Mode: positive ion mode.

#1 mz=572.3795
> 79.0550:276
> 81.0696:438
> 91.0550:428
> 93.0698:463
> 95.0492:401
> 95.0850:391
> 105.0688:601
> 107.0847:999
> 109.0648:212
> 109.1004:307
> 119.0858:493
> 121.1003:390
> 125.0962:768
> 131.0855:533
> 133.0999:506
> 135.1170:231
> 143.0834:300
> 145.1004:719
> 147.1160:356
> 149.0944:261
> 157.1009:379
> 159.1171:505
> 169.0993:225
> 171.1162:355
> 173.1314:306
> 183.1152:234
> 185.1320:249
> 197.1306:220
Ion C30H54NO9+, likely [M+NH4]+ of C30H50O9; structure open. Eluted at 3.1 min.
Peak formulas, by exact mass: m/z 185.1320 C14H17+; m/z 173.1314 C13H17+; m/z 171.1162 C13H15+; m/z 159.1171 C12H15+; m/z 157.1009 C12H13+; m/z 147.1160 C11H15+; m/z 145.1004 C11H13+; m/z 135.1170 C10H15+; m/z 133.0999 C10H13+; m/z 131.0855 C10H11+; m/z 125.0962 C8H13O+; m/z 121.1003 C9H13+; m/z 119.0858 C9H11+; m/z 109.1004 C8H13+; m/z 109.0648 C7H9O+; m/z 107.0847 C8H11+; m/z 105.0688 C8H9+; m/z 95.0850 C7H11+; m/z 95.0492 C6H7O+; m/z 93.0698 C7H9+; m/z 91.0550 C7H7+; m/z 81.0696 C6H9+; m/z 79.0550 C6H7+

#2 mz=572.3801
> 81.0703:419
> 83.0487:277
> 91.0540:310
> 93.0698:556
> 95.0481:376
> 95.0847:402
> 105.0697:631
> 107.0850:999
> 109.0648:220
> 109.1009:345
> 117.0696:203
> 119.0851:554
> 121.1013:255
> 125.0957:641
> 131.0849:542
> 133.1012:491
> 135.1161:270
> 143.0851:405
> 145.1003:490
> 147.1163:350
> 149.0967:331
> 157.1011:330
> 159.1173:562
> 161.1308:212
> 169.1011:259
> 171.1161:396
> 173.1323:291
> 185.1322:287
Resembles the [M+NH4]+ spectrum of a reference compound (C=C1C(OC2OC(CO)C(O)C(O)C2O)CC2C(C)(C)C(O)CCC2(C)C1CCC(C)=CCO, m/z 502.3374); the precursor differs by +C4H6O. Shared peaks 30, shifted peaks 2. Formula C30H50O9, [M+NH4]+. The scaffold is a hypothesis. Eluted at 3.3 min.
Peak formulas, by exact mass: m/z 185.1322 C14H17+; m/z 173.1323 C13H17+; m/z 171.1161 C13H15+; m/z 169.1011 C13H13+; m/z 159.1173 C12H15+; m/z 157.1011 C12H13+; m/z 149.0967 C10H13O+; m/z 147.1163 C11H15+; m/z 145.1003 C11H13+; m/z 143.0851 C11H11+; m/z 135.1161 C10H15+; m/z 133.1012 C10H13+; m/z 131.0849 C10H11+; m/z 125.0957 C8H13O+; m/z 121.1013 C9H13+; m/z 119.0851 C9H11+; m/z 117.0696 C9H9+; m/z 109.1009 C8H13+; m/z 109.0648 C7H9O+; m/z 107.0850 C8H11+; m/z 105.0697 C8H9+; m/z 95.0847 C7H11+; m/z 93.0698 C7H9+; m/z 91.0540 C7H7+; m/z 81.0703 C6H9+

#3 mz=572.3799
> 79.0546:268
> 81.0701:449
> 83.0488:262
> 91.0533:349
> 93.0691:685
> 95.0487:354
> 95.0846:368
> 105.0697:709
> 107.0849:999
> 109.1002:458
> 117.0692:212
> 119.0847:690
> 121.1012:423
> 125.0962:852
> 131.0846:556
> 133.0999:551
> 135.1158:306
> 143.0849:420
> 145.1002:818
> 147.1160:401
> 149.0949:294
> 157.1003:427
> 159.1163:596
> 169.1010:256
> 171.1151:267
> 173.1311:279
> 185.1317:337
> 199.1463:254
Level 3: related to the [M+NH4]+ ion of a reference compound, C=C1C(OC2OC(CO)C(O)C(O)C2O)CC2C(C)(C)C(O)CCC2(C)C1CCC(C)=CCO, with +C4H6O (+70.0419 Da). 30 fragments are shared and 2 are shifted. So [M+NH4]+ of C30H50O9. Treat the relationship as a lead only. Eluted at 3.2 min.
Peak formulas, by exact mass: m/z 185.1317 C14H17+; m/z 169.1010 C13H13+; m/z 159.1163 C12H15+; m/z 157.1003 C12H13+; m/z 149.0949 C10H13O+; m/z 147.1160 C11H15+; m/z 145.1002 C11H13+; m/z 143.0849 C11H11+; m/z 135.1158 C10H15+; m/z 131.0846 C10H11+; m/z 125.0962 C8H13O+; m/z 121.1012 C9H13+; m/z 119.0847 C9H11+; m/z 117.0692 C9H9+; m/z 109.1002 C8H13+; m/z 107.0849 C8H11+; m/z 105.0697 C8H9+; m/z 95.0846 C7H11+; m/z 93.0691 C7H9+; m/z 91.0533 C7H7+; m/z 81.0701 C6H9+; m/z 79.0546 C6H7+

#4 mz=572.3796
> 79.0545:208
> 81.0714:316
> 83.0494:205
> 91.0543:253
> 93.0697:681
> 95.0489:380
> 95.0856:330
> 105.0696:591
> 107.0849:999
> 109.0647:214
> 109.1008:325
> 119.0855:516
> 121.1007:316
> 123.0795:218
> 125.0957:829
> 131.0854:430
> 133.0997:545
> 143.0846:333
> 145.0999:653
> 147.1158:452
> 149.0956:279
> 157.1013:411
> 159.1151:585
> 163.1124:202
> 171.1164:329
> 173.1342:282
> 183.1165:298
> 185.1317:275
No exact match. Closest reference: a known compound, C=C1C(OC2OC(CO)C(O)C(O)C2O)CC2C(C)(C)C(O)CCC2(C)C1CCC(C)=CCO ([M+NH4]+ 502.3374), shifted by +70.0419 (+C4H6O). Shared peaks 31, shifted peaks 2. Likely C30H50O9, observed as [M+NH4]+. The link is tentative. Eluted at 3.1 min.
Peak formulas, by exact mass: m/z 185.1317 C14H17+; m/z 171.1164 C13H15+; m/z 163.1124 C11H15O+; m/z 157.1013 C12H13+; m/z 149.0956 C10H13O+; m/z 147.1158 C11H15+; m/z 143.0846 C11H11+; m/z 131.0854 C10H11+; m/z 125.0957 C8H13O+; m/z 121.1007 C9H13+; m/z 119.0855 C9H11+; m/z 109.1008 C8H13+; m/z 109.0647 C7H9O+; m/z 107.0849 C8H11+; m/z 105.0696 C8H9+; m/z 95.0856 C7H11+; m/z 93.0697 C7H9+; m/z 91.0543 C7H7+; m/z 79.0545 C6H7+

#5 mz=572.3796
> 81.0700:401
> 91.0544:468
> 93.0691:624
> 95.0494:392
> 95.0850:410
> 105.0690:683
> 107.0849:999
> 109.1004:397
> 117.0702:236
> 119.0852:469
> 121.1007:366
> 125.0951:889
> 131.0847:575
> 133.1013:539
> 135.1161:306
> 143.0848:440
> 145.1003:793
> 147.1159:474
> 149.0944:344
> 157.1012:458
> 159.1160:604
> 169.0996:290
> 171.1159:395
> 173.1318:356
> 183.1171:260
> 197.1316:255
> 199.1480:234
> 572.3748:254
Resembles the [M+NH4]+ spectrum of a known compound (C=C1C(OC2OC(CO)C(O)C(O)C2O)CC2C(C)(C)C(O)CCC2(C)C1CCC(C)=CCO, m/z 502.3374); the precursor differs by +C4H6O. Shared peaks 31, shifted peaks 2. So [M+NH4]+ of C30H50O9. The scaffold is a hypothesis. Eluted at 3.1 min.
Peak formulas, by exact mass: m/z 572.3748 C30H54NO9+ (precursor); m/z 199.1480 C15H19+; m/z 197.1316 C15H17+; m/z 173.1318 C13H17+; m/z 171.1159 C13H15+; m/z 159.1160 C12H15+; m/z 157.1012 C12H13+; m/z 147.1159 C11H15+; m/z 145.1003 C11H13+; m/z 143.0848 C11H11+; m/z 135.1161 C10H15+; m/z 133.1013 C10H13+; m/z 131.0847 C10H11+; m/z 125.0951 C8H13O+; m/z 121.1007 C9H13+; m/z 119.0852 C9H11+; m/z 117.0702 C9H9+; m/z 109.1004 C8H13+; m/z 107.0849 C8H11+; m/z 105.0690 C8H9+; m/z 95.0850 C7H11+; m/z 93.0691 C7H9+; m/z 91.0544 C7H7+; m/z 81.0700 C6H9+

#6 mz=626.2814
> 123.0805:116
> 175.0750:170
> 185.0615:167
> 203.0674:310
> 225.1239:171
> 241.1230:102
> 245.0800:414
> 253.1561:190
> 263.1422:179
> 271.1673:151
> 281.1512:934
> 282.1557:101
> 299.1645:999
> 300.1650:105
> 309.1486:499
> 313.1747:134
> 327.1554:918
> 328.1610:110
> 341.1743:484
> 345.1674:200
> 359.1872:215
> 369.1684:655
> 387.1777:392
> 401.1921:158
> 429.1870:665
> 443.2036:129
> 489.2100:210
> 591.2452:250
Ion formula C30H44NO13+; adduct and structure open. Eluted at 3.1 min.
Peak formulas, by exact mass: m/z 591.2452 C30H39O12+ (H2O + NH3 lost); m/z 489.2100 C26H33O9+; m/z 443.2036 C25H31O7+; m/z 387.1777 C22H27O6+; m/z 369.1684 C22H25O5+; m/z 359.1872 C21H27O5+; m/z 345.1674 C20H25O5+; m/z 341.1743 C21H25O4+; m/z 309.1486 C20H21O3+; m/z 299.1645 C19H23O3+; m/z 271.1673 C18H23O2+; m/z 263.1422 C19H19O+; m/z 245.0800 C14H13O4+; m/z 241.1230 C16H17O2+; m/z 175.0750 C11H11O2+; m/z 123.0805 C8H11O+

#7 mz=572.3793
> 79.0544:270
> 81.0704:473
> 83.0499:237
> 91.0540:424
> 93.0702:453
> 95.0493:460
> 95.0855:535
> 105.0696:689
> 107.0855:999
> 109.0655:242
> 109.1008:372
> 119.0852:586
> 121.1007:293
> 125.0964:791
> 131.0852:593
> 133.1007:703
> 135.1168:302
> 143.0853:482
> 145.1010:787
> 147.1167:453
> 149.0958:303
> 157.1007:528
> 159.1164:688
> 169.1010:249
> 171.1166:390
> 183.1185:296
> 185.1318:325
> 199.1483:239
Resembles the [M+NH4]+ spectrum of a known compound (C=C1C(OC2OC(CO)C(O)C(O)C2O)CC2C(C)(C)C(O)CCC2(C)C1CCC(C)=CCO, m/z 502.3374); the precursor differs by +C4H6O. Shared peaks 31, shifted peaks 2. Likely C30H50O9, observed as [M+NH4]+. The link is tentative. Eluted at 3.2 min.
Peak formulas, by exact mass: m/z 199.1483 C15H19+; m/z 185.1318 C14H17+; m/z 171.1166 C13H15+; m/z 169.1010 C13H13+; m/z 159.1164 C12H15+; m/z 157.1007 C12H13+; m/z 149.0958 C10H13O+; m/z 147.1167 C11H15+; m/z 145.1010 C11H13+; m/z 143.0853 C11H11+; m/z 135.1168 C10H15+; m/z 133.1007 C10H13+; m/z 131.0852 C10H11+; m/z 125.0964 C8H13O+; m/z 121.1007 C9H13+; m/z 119.0852 C9H11+; m/z 109.1008 C8H13+; m/z 109.0655 C7H9O+; m/z 107.0855 C8H11+; m/z 105.0696 C8H9+; m/z 95.0855 C7H11+; m/z 93.0702 C7H9+; m/z 91.0540 C7H7+; m/z 81.0704 C6H9+; m/z 79.0544 C6H7+

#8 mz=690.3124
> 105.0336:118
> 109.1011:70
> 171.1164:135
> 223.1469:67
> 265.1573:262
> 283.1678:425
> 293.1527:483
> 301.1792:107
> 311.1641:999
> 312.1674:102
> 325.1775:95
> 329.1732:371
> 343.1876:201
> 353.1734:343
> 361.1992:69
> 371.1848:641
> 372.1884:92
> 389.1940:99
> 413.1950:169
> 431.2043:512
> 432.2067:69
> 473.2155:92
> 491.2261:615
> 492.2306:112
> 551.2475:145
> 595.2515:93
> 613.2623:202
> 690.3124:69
Ion C35H48NO13+, likely [M+NH4]+ of C35H44O13; structure open. Eluted at 3.1 min.
Peak formulas, by exact mass: m/z 690.3124 C35H48NO13+ (precursor); m/z 613.2623 C33H41O11+ (C2H7NO2 lost); m/z 595.2515 C33H39O10+ (C2H9NO3 lost); m/z 551.2475 C28H39O11+; m/z 491.2261 C26H35O9+; m/z 473.2155 C26H33O8+; m/z 431.2043 C24H31O7+; m/z 413.1950 C24H29O6+; m/z 389.1940 C22H29O6+; m/z 371.1848 C22H27O5+; m/z 361.1992 C21H29O5+; m/z 353.1734 C22H25O4+; m/z 329.1732 C20H25O4+; m/z 325.1775 C21H25O3+; m/z 311.1641 C20H23O3+; m/z 301.1792 C19H25O3+; m/z 293.1527 C20H21O2+; m/z 283.1678 C19H23O2+; m/z 265.1573 C19H21O+; m/z 223.1469 C17H19+; m/z 171.1164 C13H15+; m/z 109.1011 C8H13+; m/z 105.0336 C7H5O+

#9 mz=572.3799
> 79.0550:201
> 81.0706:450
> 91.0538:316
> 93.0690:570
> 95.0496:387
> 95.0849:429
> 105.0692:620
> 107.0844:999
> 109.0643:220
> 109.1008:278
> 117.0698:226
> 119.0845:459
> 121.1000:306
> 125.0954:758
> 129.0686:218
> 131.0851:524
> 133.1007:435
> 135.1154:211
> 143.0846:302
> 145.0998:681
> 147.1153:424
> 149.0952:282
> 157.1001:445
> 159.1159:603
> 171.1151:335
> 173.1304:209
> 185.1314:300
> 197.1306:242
Ion C30H54NO9+, likely [M+NH4]+ of C30H50O9; structure open. Eluted at 3.2 min.
Peak formulas, by exact mass: m/z 185.1314 C14H17+; m/z 159.1159 C12H15+; m/z 157.1001 C12H13+; m/z 149.0952 C10H13O+; m/z 143.0846 C11H11+; m/z 133.1007 C10H13+; m/z 131.0851 C10H11+; m/z 125.0954 C8H13O+; m/z 121.1000 C9H13+; m/z 119.0845 C9H11+; m/z 117.0698 C9H9+; m/z 109.1008 C8H13+; m/z 109.0643 C7H9O+; m/z 107.0844 C8H11+; m/z 105.0692 C8H9+; m/z 95.0849 C7H11+; m/z 95.0496 C6H7O+; m/z 93.0690 C7H9+; m/z 91.0538 C7H7+; m/z 81.0706 C6H9+; m/z 79.0550 C6H7+

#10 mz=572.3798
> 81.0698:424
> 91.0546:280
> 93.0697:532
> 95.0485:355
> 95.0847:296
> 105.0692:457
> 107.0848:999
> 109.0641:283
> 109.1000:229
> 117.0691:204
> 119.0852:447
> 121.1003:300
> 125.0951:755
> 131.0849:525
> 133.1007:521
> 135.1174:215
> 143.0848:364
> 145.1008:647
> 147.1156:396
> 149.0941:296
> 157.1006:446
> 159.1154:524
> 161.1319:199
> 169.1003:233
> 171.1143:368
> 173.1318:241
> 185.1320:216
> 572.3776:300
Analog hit: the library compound | C=C1C(OC2OC(CO)C(O)C(O)C2O)CC2C(C)(C)C(O)CCC2(C)C1CCC(C)=CCO | [M+NH4]+ | delta +70.0419 | +C4H6O. (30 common, 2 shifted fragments) So [M+NH4]+ of C30H50O9. Treat the relationship as a lead only. Eluted at 3.1 min.
Peak formulas, by exact mass: m/z 572.3776 C30H54NO9+ (precursor); m/z 185.1320 C14H17+; m/z 173.1318 C13H17+; m/z 169.1003 C13H13+; m/z 161.1319 C12H17+; m/z 157.1006 C12H13+; m/z 147.1156 C11H15+; m/z 145.1008 C11H13+; m/z 143.0848 C11H11+; m/z 135.1174 C10H15+; m/z 133.1007 C10H13+; m/z 131.0849 C10H11+; m/z 125.0951 C8H13O+; m/z 121.1003 C9H13+; m/z 119.0852 C9H11+; m/z 117.0691 C9H9+; m/z 109.1000 C8H13+; m/z 109.0641 C7H9O+; m/z 107.0848 C8H11+; m/z 105.0692 C8H9+; m/z 95.0847 C7H11+; m/z 93.0697 C7H9+; m/z 91.0546 C7H7+; m/z 81.0698 C6H9+

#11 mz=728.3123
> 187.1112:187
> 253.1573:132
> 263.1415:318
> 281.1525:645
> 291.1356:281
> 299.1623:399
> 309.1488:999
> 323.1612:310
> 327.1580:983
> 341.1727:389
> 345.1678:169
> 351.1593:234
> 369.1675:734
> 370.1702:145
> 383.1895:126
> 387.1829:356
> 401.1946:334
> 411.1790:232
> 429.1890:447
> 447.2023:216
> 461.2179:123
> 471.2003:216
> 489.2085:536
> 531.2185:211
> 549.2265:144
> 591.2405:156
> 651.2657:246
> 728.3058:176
Ion formula C34H50NO16+; adduct and structure open. Eluted at 3.1 min.
Peak formulas, by exact mass: m/z 728.3058 C34H50NO16+ (precursor); m/z 651.2657 C32H43O14+ (C2H7NO2 lost); m/z 591.2405 C30H39O12+; m/z 531.2185 C28H35O10+; m/z 489.2085 C26H33O9+; m/z 471.2003 C26H31O8+; m/z 461.2179 C25H33O8+; m/z 447.2023 C24H31O8+; m/z 429.1890 C24H29O7+; m/z 411.1790 C24H27O6+; m/z 401.1946 C23H29O6+; m/z 383.1895 C16H31O10+; m/z 369.1675 C22H25O5+; m/z 351.1593 C22H23O4+; m/z 345.1678 C20H25O5+; m/z 341.1727 C21H25O4+; m/z 327.1580 C20H23O4+; m/z 309.1488 C20H21O3+; m/z 299.1623 C19H23O3+; m/z 281.1525 C19H21O2+; m/z 263.1415 C19H19O+; m/z 253.1573 C18H21O+; m/z 187.1112 C13H15O+

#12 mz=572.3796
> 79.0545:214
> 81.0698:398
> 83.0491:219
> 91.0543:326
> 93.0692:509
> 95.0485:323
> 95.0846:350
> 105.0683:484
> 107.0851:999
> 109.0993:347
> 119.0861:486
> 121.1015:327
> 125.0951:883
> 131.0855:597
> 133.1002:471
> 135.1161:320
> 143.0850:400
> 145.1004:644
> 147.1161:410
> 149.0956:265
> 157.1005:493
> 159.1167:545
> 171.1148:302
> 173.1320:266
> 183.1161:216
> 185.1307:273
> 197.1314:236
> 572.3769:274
Level 3: related to the [M+NH4]+ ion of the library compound, C=C1C(OC2OC(CO)C(O)C(O)C2O)CC2C(C)(C)C(O)CCC2(C)C1CCC(C)=CCO, with +C4H6O (+70.0419 Da). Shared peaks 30, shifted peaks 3. So [M+NH4]+ of C30H50O9. The link is tentative. Eluted at 3.0 min.
Peak formulas, by exact mass: m/z 572.3769 C30H54NO9+ (precursor); m/z 197.1314 C15H17+; m/z 173.1320 C13H17+; m/z 159.1167 C12H15+; m/z 157.1005 C12H13+; m/z 149.0956 C10H13O+; m/z 147.1161 C11H15+; m/z 145.1004 C11H13+; m/z 143.0850 C11H11+; m/z 135.1161 C10H15+; m/z 133.1002 C10H13+; m/z 131.0855 C10H11+; m/z 125.0951 C8H13O+; m/z 121.1015 C9H13+; m/z 119.0861 C9H11+; m/z 107.0851 C8H11+; m/z 95.0846 C7H11+; m/z 93.0692 C7H9+; m/z 91.0543 C7H7+; m/z 81.0698 C6H9+; m/z 79.0545 C6H7+

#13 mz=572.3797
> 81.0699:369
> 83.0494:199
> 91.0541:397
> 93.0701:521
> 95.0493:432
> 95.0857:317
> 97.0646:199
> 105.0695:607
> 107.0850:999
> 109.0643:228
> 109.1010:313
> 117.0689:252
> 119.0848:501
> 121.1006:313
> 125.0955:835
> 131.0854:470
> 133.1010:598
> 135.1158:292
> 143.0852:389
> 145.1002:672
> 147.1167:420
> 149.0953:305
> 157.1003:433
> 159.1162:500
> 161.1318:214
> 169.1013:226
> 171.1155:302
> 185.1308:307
Level 3: related to the [M+NH4]+ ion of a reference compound, C=C1C(OC2OC(CO)C(O)C(O)C2O)CC2C(C)(C)C(O)CCC2(C)C1CCC(C)=CCO, with +C4H6O (+70.0419 Da). 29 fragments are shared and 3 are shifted. Formula C30H50O9, [M+NH4]+. Treat the relationship as a lead only. Eluted at 3.3 min.
Peak formulas, by exact mass: m/z 171.1155 C13H15+; m/z 169.1013 C13H13+; m/z 161.1318 C12H17+; m/z 159.1162 C12H15+; m/z 157.1003 C12H13+; m/z 149.0953 C10H13O+; m/z 147.1167 C11H15+; m/z 145.1002 C11H13+; m/z 143.0852 C11H11+; m/z 135.1158 C10H15+; m/z 133.1010 C10H13+; m/z 131.0854 C10H11+; m/z 125.0955 C8H13O+; m/z 121.1006 C9H13+; m/z 119.0848 C9H11+; m/z 117.0689 C9H9+; m/z 109.1010 C8H13+; m/z 109.0643 C7H9O+; m/z 107.0850 C8H11+; m/z 105.0695 C8H9+; m/z 95.0857 C7H11+; m/z 93.0701 C7H9+; m/z 91.0541 C7H7+; m/z 81.0699 C6H9+

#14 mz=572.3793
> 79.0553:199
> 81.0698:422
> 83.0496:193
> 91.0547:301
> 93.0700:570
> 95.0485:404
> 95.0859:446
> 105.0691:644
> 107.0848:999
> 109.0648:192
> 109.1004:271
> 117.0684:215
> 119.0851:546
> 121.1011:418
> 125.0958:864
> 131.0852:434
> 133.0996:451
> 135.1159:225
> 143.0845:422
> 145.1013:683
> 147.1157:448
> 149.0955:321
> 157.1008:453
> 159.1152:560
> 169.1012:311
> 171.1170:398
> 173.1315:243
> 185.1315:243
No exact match. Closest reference: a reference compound, C=C1C(OC2OC(CO)C(O)C(O)C2O)CC2C(C)(C)C(O)CCC2(C)C1CCC(C)=CCO ([M+NH4]+ 502.3374), shifted by +70.0419 (+C4H6O). 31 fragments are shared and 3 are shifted. Ion C30H54NO9+, neutral C30H50O9. The scaffold is a hypothesis. Eluted at 3.2 min.
Peak formulas, by exact mass: m/z 185.1315 C14H17+; m/z 173.1315 C13H17+; m/z 171.1170 C13H15+; m/z 169.1012 C13H13+; m/z 157.1008 C12H13+; m/z 149.0955 C10H13O+; m/z 147.1157 C11H15+; m/z 145.1013 C11H13+; m/z 143.0845 C11H11+; m/z 135.1159 C10H15+; m/z 131.0852 C10H11+; m/z 125.0958 C8H13O+; m/z 121.1011 C9H13+; m/z 119.0851 C9H11+; m/z 109.1004 C8H13+; m/z 109.0648 C7H9O+; m/z 107.0848 C8H11+; m/z 105.0691 C8H9+; m/z 95.0859 C7H11+; m/z 93.0700 C7H9+; m/z 91.0547 C7H7+; m/z 81.0698 C6H9+; m/z 79.0553 C6H7+

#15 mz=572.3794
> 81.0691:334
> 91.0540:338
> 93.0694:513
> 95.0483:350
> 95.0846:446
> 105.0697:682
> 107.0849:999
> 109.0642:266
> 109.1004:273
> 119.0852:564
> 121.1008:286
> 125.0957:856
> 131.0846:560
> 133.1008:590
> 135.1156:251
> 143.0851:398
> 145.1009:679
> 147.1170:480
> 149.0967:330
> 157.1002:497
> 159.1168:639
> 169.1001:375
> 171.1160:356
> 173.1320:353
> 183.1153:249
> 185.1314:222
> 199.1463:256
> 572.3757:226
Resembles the [M+NH4]+ spectrum of a known compound (C=C1C(OC2OC(CO)C(O)C(O)C2O)CC2C(C)(C)C(O)CCC2(C)C1CCC(C)=CCO, m/z 502.3374); the precursor differs by +C4H6O. (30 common, 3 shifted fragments) That gives C30H50O9 ([M+NH4]+). Treat the relationship as a lead only. Eluted at 3.0 min.
Peak formulas, by exact mass: m/z 572.3757 C30H54NO9+ (precursor); m/z 185.1314 C14H17+; m/z 173.1320 C13H17+; m/z 171.1160 C13H15+; m/z 169.1001 C13H13+; m/z 159.1168 C12H15+; m/z 157.1002 C12H13+; m/z 149.0967 C10H13O+; m/z 147.1170 C11H15+; m/z 145.1009 C11H13+; m/z 143.0851 C11H11+; m/z 135.1156 C10H15+; m/z 133.1008 C10H13+; m/z 131.0846 C10H11+; m/z 125.0957 C8H13O+; m/z 121.1008 C9H13+; m/z 119.0852 C9H11+; m/z 109.1004 C8H13+; m/z 109.0642 C7H9O+; m/z 107.0849 C8H11+; m/z 105.0697 C8H9+; m/z 95.0846 C7H11+; m/z 93.0694 C7H9+; m/z 91.0540 C7H7+; m/z 81.0691 C6H9+

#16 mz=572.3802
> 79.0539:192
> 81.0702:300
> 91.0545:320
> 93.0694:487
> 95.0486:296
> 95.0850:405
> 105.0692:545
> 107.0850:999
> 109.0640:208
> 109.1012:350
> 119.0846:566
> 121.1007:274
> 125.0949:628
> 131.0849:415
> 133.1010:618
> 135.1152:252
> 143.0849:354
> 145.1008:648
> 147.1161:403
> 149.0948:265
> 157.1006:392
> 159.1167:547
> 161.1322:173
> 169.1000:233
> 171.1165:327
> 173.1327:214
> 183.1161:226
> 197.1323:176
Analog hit: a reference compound | C=C1C(OC2OC(CO)C(O)C(O)C2O)CC2C(C)(C)C(O)CCC2(C)C1CCC(C)=CCO | [M+NH4]+ | delta +70.0419 | +C4H6O. 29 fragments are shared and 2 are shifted. Likely C30H50O9, observed as [M+NH4]+. Treat the relationship as a lead only. Eluted at 3.3 min.
Peak formulas, by exact mass: m/z 197.1323 C15H17+; m/z 173.1327 C13H17+; m/z 171.1165 C13H15+; m/z 169.1000 C13H13+; m/z 161.1322 C12H17+; m/z 159.1167 C12H15+; m/z 157.1006 C12H13+; m/z 149.0948 C10H13O+; m/z 147.1161 C11H15+; m/z 145.1008 C11H13+; m/z 143.0849 C11H11+; m/z 133.1010 C10H13+; m/z 131.0849 C10H11+; m/z 125.0949 C8H13O+; m/z 121.1007 C9H13+; m/z 119.0846 C9H11+; m/z 109.1012 C8H13+; m/z 109.0640 C7H9O+; m/z 107.0850 C8H11+; m/z 105.0692 C8H9+; m/z 95.0850 C7H11+; m/z 93.0694 C7H9+; m/z 91.0545 C7H7+; m/z 81.0702 C6H9+; m/z 79.0539 C6H7+

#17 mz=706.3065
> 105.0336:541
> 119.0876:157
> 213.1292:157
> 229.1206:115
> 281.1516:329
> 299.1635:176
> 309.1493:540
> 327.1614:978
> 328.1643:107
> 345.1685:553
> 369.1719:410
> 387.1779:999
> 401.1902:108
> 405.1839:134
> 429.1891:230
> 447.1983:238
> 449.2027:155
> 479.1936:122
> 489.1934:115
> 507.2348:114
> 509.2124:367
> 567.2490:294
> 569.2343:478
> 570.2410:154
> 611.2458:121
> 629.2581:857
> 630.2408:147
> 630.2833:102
Ion formula C35H48NO14+; adduct and structure open. Eluted at 3.2 min.
Peak formulas, by exact mass: m/z 629.2581 C33H41O12+ (C2H7NO2 lost); m/z 611.2458 C33H39O11+ (C2H9NO3 lost); m/z 569.2343 C31H37O10+; m/z 509.2124 C21H35NO13+•; m/z 507.2348 C30H35O7+; m/z 489.1934 C22H33O12+; m/z 449.2027 C20H33O11+; m/z 447.1983 C24H31O8+; m/z 429.1891 C24H29O7+; m/z 387.1779 C22H27O6+; m/z 345.1685 C20H25O5+; m/z 309.1493 C20H21O3+; m/z 299.1635 C19H23O3+; m/z 281.1516 C19H21O2+; m/z 229.1206 C15H17O2+; m/z 105.0336 C7H5O+

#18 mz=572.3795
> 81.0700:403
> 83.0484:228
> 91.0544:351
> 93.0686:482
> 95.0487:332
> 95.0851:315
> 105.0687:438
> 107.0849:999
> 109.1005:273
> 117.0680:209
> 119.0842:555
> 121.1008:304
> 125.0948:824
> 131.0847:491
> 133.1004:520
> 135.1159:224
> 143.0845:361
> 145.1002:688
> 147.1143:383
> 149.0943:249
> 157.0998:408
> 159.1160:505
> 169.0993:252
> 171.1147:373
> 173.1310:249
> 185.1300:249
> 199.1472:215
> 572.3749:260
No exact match. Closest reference: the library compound, C=C1C(OC2OC(CO)C(O)C(O)C2O)CC2C(C)(C)C(O)CCC2(C)C1CCC(C)=CCO ([M+NH4]+ 502.3374), shifted by +70.0419 (+C4H6O). (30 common, 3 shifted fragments) Likely C30H50O9, observed as [M+NH4]+. Treat the relationship as a lead only. Eluted at 3.1 min.
Peak formulas, by exact mass: m/z 572.3749 C30H54NO9+ (precursor); m/z 199.1472 C15H19+; m/z 159.1160 C12H15+; m/z 145.1002 C11H13+; m/z 143.0845 C11H11+; m/z 135.1159 C10H15+; m/z 133.1004 C10H13+; m/z 131.0847 C10H11+; m/z 121.1008 C9H13+; m/z 109.1005 C8H13+; m/z 107.0849 C8H11+; m/z 105.0687 C8H9+; m/z 95.0851 C7H11+; m/z 93.0686 C7H9+; m/z 91.0544 C7H7+; m/z 81.0700 C6H9+

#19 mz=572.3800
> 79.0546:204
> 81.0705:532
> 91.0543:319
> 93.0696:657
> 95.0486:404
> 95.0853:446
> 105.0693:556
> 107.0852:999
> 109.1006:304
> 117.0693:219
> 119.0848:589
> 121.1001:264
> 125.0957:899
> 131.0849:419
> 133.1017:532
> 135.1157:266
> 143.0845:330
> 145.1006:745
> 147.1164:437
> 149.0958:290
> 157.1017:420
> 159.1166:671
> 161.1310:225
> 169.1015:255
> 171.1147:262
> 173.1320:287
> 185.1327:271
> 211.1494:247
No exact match. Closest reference: a known compound, C=C1C(OC2OC(CO)C(O)C(O)C2O)CC2C(C)(C)C(O)CCC2(C)C1CCC(C)=CCO ([M+NH4]+ 502.3374), shifted by +70.0419 (+C4H6O). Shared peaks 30, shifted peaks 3. Ion C30H54NO9+, neutral C30H50O9. The scaffold is a hypothesis. Eluted at 3.2 min.
Peak formulas, by exact mass: m/z 211.1494 C16H19+; m/z 185.1327 C14H17+; m/z 173.1320 C13H17+; m/z 169.1015 C13H13+; m/z 159.1166 C12H15+; m/z 157.1017 C12H13+; m/z 149.0958 C10H13O+; m/z 147.1164 C11H15+; m/z 145.1006 C11H13+; m/z 143.0845 C11H11+; m/z 135.1157 C10H15+; m/z 133.1017 C10H13+; m/z 131.0849 C10H11+; m/z 125.0957 C8H13O+; m/z 121.1001 C9H13+; m/z 119.0848 C9H11+; m/z 117.0693 C9H9+; m/z 109.1006 C8H13+; m/z 107.0852 C8H11+; m/z 105.0693 C8H9+; m/z 95.0853 C7H11+; m/z 93.0696 C7H9+; m/z 91.0543 C7H7+; m/z 81.0705 C6H9+; m/z 79.0546 C6H7+

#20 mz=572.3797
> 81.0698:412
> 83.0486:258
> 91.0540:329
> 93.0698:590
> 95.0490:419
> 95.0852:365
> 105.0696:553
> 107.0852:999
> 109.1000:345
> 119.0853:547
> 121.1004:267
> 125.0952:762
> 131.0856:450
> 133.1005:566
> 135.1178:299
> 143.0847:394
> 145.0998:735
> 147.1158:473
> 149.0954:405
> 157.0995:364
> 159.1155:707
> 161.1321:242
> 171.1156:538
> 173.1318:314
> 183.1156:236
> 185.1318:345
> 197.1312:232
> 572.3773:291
Ion C30H54NO9+, likely [M+NH4]+ of C30H50O9; structure open. Eluted at 3.0 min.
Peak formulas, by exact mass: m/z 572.3773 C30H54NO9+ (precursor); m/z 197.1312 C15H17+; m/z 185.1318 C14H17+; m/z 183.1156 C14H15+; m/z 173.1318 C13H17+; m/z 171.1156 C13H15+; m/z 161.1321 C12H17+; m/z 149.0954 C10H13O+; m/z 147.1158 C11H15+; m/z 143.0847 C11H11+; m/z 135.1178 C10H15+; m/z 133.1005 C10H13+; m/z 131.0856 C10H11+; m/z 125.0952 C8H13O+; m/z 121.1004 C9H13+; m/z 119.0853 C9H11+; m/z 109.1000 C8H13+; m/z 107.0852 C8H11+; m/z 105.0696 C8H9+; m/z 95.0852 C7H11+; m/z 95.0490 C6H7O+; m/z 93.0698 C7H9+; m/z 91.0540 C7H7+; m/z 83.0486 C5H7O+; m/z 81.0698 C6H9+

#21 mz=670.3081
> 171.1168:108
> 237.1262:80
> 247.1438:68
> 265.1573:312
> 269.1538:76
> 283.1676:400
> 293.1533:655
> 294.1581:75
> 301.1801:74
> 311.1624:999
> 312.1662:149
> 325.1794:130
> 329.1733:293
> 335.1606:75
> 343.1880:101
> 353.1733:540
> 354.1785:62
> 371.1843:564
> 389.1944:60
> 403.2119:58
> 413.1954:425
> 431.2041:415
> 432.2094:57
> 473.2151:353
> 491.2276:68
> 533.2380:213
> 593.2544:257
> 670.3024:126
Ion C32H48NO14+, likely [M+NH4]+ of C32H44O14; structure open. Eluted at 3.1 min.
Peak formulas, by exact mass: m/z 670.3024 C32H48NO14+ (precursor); m/z 533.2380 C28H37O10+; m/z 491.2276 C26H35O9+; m/z 473.2151 C26H33O8+; m/z 431.2041 C24H31O7+; m/z 413.1954 C24H29O6+; m/z 403.2119 C23H31O6+; m/z 389.1944 C22H29O6+; m/z 371.1843 C22H27O5+; m/z 353.1733 C22H25O4+; m/z 343.1880 C21H27O4+; m/z 329.1733 C20H25O4+; m/z 325.1794 C21H25O3+; m/z 311.1624 C20H23O3+; m/z 301.1801 C19H25O3+; m/z 293.1533 C20H21O2+; m/z 283.1676 C19H23O2+; m/z 269.1538 C18H21O2+; m/z 265.1573 C19H21O+; m/z 237.1262 C17H17O+; m/z 171.1168 C13H15+

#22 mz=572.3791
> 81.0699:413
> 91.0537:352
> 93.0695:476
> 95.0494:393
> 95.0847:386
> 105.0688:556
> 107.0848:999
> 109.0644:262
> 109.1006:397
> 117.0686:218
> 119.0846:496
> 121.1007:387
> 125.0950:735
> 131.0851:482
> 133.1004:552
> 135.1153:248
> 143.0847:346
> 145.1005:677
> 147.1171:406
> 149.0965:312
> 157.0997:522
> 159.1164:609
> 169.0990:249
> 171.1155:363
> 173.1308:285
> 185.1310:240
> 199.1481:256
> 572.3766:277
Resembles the [M+NH4]+ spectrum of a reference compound (C=C1C(OC2OC(CO)C(O)C(O)C2O)CC2C(C)(C)C(O)CCC2(C)C1CCC(C)=CCO, m/z 502.3374); the precursor differs by +C4H6O. (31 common, 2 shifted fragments) So [M+NH4]+ of C30H50O9. Treat the relationship as a lead only. Eluted at 3.0 min.
Peak formulas, by exact mass: m/z 572.3766 C30H54NO9+ (precursor); m/z 199.1481 C15H19+; m/z 185.1310 C14H17+; m/z 171.1155 C13H15+; m/z 159.1164 C12H15+; m/z 149.0965 C10H13O+; m/z 147.1171 C11H15+; m/z 145.1005 C11H13+; m/z 143.0847 C11H11+; m/z 133.1004 C10H13+; m/z 131.0851 C10H11+; m/z 125.0950 C8H13O+; m/z 121.1007 C9H13+; m/z 119.0846 C9H11+; m/z 117.0686 C9H9+; m/z 109.1006 C8H13+; m/z 109.0644 C7H9O+; m/z 107.0848 C8H11+; m/z 105.0688 C8H9+; m/z 95.0847 C7H11+; m/z 93.0695 C7H9+; m/z 91.0537 C7H7+; m/z 81.0699 C6H9+

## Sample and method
Organism or sample type: Euphorbia cyparissias
Acquired on: Maxis II q-TOF
Preparation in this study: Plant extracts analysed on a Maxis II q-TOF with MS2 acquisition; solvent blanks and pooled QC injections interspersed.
Project: Various plant parts
Tags: Euphorbia, LC-MS
